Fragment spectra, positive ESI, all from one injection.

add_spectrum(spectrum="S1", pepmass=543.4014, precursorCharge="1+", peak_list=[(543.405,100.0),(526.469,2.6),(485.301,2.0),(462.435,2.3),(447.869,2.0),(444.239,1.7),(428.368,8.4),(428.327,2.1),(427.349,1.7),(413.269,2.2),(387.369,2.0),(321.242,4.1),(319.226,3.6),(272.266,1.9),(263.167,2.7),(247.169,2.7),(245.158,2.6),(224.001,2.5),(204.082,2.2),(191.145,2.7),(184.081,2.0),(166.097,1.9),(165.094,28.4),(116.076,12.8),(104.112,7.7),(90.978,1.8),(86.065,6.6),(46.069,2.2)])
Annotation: No confident match or formula. Eluted at 12.1 min.

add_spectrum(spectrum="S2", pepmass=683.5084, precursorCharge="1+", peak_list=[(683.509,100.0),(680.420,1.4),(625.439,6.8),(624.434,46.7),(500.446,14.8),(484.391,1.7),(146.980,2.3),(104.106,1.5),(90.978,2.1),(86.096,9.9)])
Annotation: Ion C36H73N2NaO6P+, likely [M+Na]+ of C36H73N2O6P; structure open. Likely class: Sphingolipids. Eluted at 12.7 min.
Assigned peaks: 86.096 C5H12N+ | 500.446 C33H58NO2+ | 624.434 C33H64NNaO6P+ (loss of C3H9N) | 683.509 precursor

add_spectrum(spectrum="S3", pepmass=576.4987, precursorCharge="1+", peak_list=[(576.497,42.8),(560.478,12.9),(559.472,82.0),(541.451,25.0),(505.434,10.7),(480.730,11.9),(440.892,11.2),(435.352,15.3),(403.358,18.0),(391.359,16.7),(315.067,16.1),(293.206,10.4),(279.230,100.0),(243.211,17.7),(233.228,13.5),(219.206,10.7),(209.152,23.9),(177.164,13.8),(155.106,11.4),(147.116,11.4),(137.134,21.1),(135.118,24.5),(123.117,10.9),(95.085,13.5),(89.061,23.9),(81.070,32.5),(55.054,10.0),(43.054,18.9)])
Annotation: Ion formula probably C36H66NO4+. Eluted at 12.9 min.
Assigned peaks: 43.054 C3H7+ | 55.054 C4H7+ | 81.070 C6H9+ | 95.085 C7H11+ | 123.117 C9H15+ | 147.116 C11H15+ | 155.106 C9H15O2+ | 177.164 C13H21+ | 209.152 C13H21O2+ | 243.211 C18H27+ | 279.230 C18H31O2+ | 403.358 C27H47O2+ | 559.472 C36H63O4+ (loss of NH3) | 576.497 precursor

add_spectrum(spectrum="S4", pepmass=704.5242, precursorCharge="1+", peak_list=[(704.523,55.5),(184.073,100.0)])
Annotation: [M+H]+ of PC 30:1, C38H74NO8P (rule-based lipid annotation). Eluted at 13.1 min.
Assigned peaks: 184.073 C5H15NO4P+ | 704.523 precursor

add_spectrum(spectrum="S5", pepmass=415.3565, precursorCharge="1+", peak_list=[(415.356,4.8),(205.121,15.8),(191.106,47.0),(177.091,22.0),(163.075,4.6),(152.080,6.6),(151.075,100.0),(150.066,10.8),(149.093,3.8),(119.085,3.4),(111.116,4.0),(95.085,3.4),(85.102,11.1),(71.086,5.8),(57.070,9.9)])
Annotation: Composition C28H47O2+; not identified further. Eluted at 13.3 min.
Assigned peaks: 57.070 C4H9+ | 71.086 C5H11+ | 85.102 C6H13+ | 150.066 C9H10O2+• | 151.075 C9H11O2+ | 163.075 C10H11O2+ | 177.091 C11H13O2+ | 191.106 C12H15O2+ | 205.121 C13H17O2+ | 415.356 precursor

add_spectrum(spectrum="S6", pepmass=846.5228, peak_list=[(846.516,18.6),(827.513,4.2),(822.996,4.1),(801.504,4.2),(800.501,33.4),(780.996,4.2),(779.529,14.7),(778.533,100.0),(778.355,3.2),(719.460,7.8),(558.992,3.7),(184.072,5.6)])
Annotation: No annotation. Eluted at 13.4 min.

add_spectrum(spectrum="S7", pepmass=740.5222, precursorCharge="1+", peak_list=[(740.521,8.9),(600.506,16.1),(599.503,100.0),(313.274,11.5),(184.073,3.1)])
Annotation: [M+H]+ of PE 36:4, C41H74NO8P (rule-based lipid annotation). Eluted at 13.5 min.
Assigned peaks: 313.274 C19H37O3+ | 599.503 C39H67O4+ | 740.521 precursor

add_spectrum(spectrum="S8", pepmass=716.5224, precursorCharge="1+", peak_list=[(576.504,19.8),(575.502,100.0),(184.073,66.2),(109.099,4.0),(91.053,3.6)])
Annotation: Composition C39H75NO8P+; not identified further. Likely class: Glycerophospholipids. Eluted at 13.6 min.
Assigned peaks: 184.073 C5H15NO4P+ | 575.502 C37H67O4+

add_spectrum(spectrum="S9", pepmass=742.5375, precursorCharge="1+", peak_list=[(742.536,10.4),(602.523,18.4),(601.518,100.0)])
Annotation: phosphatidylethanolamine; PE 36:3; C41H76NO8P; [M+H]+. Eluted at 13.7 min.
Assigned peaks: 601.518 C39H69O4+ | 742.536 precursor

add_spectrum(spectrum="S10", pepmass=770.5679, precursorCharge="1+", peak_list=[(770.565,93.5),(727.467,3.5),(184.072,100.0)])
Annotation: Composition C43H81NO8P+; not identified further. Likely class: Glycerophospholipids. Eluted at 13.7 min.
Assigned peaks: 184.072 C5H15NO4P+ | 770.565 precursor

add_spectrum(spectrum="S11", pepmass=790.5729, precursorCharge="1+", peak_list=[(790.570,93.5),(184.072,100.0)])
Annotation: Lipid: PC O-38:7 (C46H80NO7P, [M+H]+). Eluted at 14.0 min.
Assigned peaks: 184.072 C5H15NO4P+ | 790.570 precursor

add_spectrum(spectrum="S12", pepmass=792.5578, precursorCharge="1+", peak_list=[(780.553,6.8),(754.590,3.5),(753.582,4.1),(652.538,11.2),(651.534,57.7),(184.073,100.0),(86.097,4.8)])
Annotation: Composition C45H79NO8P+; not identified further. Likely class: Glycerophospholipids. Eluted at 14.1 min.
Assigned peaks: 184.073 C5H15NO4P+ | 651.534 C43H71O4+

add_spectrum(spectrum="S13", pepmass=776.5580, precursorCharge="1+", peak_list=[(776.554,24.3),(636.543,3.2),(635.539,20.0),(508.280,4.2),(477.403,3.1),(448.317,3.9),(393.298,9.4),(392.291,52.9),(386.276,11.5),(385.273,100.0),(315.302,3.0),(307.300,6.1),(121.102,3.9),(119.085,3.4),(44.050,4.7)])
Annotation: Ion C45H79NO7P+, likely [M+H]+ of C45H78NO7P; structure open. Likely class: Glycerophospholipids. Eluted at 14.4 min.
Assigned peaks: 44.050 C2H6N+ | 307.300 C21H39O+ | 385.273 C25H37O3+ | 392.291 C20H43NO4P+ | 393.298 C24H41O4+ | 508.280 C27H43NO6P+ | 635.539 C43H71O3+ | 776.554 precursor

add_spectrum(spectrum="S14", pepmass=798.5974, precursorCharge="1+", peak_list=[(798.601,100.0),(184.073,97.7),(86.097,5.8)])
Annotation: Composition C45H85NO8P+; not identified further. Likely class: Glycerophospholipids. Eluted at 14.4 min.
Assigned peaks: 86.097 C5H12N+ | 184.073 C5H15NO4P+ | 798.601 precursor

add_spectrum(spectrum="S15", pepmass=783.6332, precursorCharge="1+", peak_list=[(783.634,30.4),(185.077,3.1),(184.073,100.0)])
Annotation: sphingomyelin; SM 40:3;O2; C45H87N2O6P; [M+H]+. Only the total of carbons and double bonds is known. Eluted at 14.5 min.
Assigned peaks: 184.073 C5H15NO4P+ | 783.634 precursor

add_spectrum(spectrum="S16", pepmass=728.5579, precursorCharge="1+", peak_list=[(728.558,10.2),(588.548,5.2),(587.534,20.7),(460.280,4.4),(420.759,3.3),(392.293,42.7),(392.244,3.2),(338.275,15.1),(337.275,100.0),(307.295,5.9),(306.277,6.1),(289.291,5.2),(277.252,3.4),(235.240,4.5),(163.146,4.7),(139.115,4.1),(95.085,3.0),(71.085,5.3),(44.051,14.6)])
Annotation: Ion C41H79NO7P+, likely [M+H]+ of C41H78NO7P; structure open. Likely class: Glycerophospholipids. Eluted at 14.6 min.
Assigned peaks: 71.085 C5H11+ | 306.277 C20H36NO+ | 460.280 C23H43NO6P+ | 588.548 C35H75NO3P+ | 728.558 precursor

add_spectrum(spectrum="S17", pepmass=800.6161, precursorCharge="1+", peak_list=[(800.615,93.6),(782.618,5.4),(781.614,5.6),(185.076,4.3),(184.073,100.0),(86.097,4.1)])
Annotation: Composition C45H87NO8P+; not identified further. Likely class: Glycerophospholipids. Eluted at 15.1 min.
Assigned peaks: 86.097 C5H12N+ | 184.073 C5H15NO4P+ | 800.615 precursor

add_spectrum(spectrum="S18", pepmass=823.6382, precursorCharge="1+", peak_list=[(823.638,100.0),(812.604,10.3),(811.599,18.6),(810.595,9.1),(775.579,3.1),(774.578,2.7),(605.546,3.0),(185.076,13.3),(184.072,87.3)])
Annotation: No confident match or formula. Eluted at 15.3 min.

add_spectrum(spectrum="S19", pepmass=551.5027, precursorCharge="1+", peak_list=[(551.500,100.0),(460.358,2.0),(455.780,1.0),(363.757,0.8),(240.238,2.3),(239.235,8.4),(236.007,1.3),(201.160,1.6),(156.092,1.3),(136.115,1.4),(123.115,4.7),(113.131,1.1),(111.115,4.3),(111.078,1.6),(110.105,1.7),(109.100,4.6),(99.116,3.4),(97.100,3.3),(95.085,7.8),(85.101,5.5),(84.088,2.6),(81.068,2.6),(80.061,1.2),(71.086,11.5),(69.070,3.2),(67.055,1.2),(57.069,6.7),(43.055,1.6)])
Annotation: Composition C35H67O4+; not identified further. Likely class: Glycerolipids. Eluted at 15.4 min.
Assigned peaks: 43.055 C3H7+ | 57.069 C4H9+ | 67.055 C5H7+ | 69.070 C5H9+ | 71.086 C5H11+ | 85.101 C6H13+ | 95.085 C7H11+ | 97.100 C7H13+ | 99.116 C7H15+ | 109.100 C8H13+ | 156.092 C12H12+• | 551.500 precursor

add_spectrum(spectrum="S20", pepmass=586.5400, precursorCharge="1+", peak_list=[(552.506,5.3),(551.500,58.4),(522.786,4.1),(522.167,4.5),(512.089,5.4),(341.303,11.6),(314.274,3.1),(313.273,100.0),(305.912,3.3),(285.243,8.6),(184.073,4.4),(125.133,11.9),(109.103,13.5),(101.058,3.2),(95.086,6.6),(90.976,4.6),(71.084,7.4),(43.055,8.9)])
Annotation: DG 16:0_16:0, C35H68O5, [M+NH4]+; diacylglycerol by its class-specific fragments. Eluted at 15.5 min.
Assigned peaks: 43.055 C3H7+ | 95.086 C7H11+ | 125.133 C9H17+ | 313.273 C19H37O3+ | 341.303 C21H41O3+ | 551.500 C35H67O4+ (loss of H2O + NH3)

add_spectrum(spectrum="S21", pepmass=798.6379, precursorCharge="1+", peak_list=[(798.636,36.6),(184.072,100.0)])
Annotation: Level 3: PC O-38:3 | C46H88NO7P | [M+H]+. Eluted at 15.6 min.
Assigned peaks: 184.072 C5H15NO4P+ | 798.636 precursor

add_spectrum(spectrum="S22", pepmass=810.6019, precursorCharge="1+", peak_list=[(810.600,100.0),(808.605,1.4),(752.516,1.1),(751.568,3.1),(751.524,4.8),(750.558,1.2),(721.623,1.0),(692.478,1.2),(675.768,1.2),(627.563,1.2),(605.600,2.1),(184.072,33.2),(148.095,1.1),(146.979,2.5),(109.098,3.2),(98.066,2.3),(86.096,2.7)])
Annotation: [M+H]+ of PC 38:4, C46H84NO8P. Eluted at 15.8 min.
Assigned peaks: 86.096 C5H12N+ | 184.072 C5H15NO4P+ | 605.600 C44H77+ | 751.524 C43H76O8P+ (loss of C3H9N) | 810.600 precursor

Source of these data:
Species: Homo sapiens
Acquired on: 6545 Q-TOF LC/MS
Method: reversed-phase LC
Dose: 5 uL injection
Dataset: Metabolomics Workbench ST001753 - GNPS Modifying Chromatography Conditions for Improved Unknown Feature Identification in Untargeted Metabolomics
Keywords: GNPS
Accession: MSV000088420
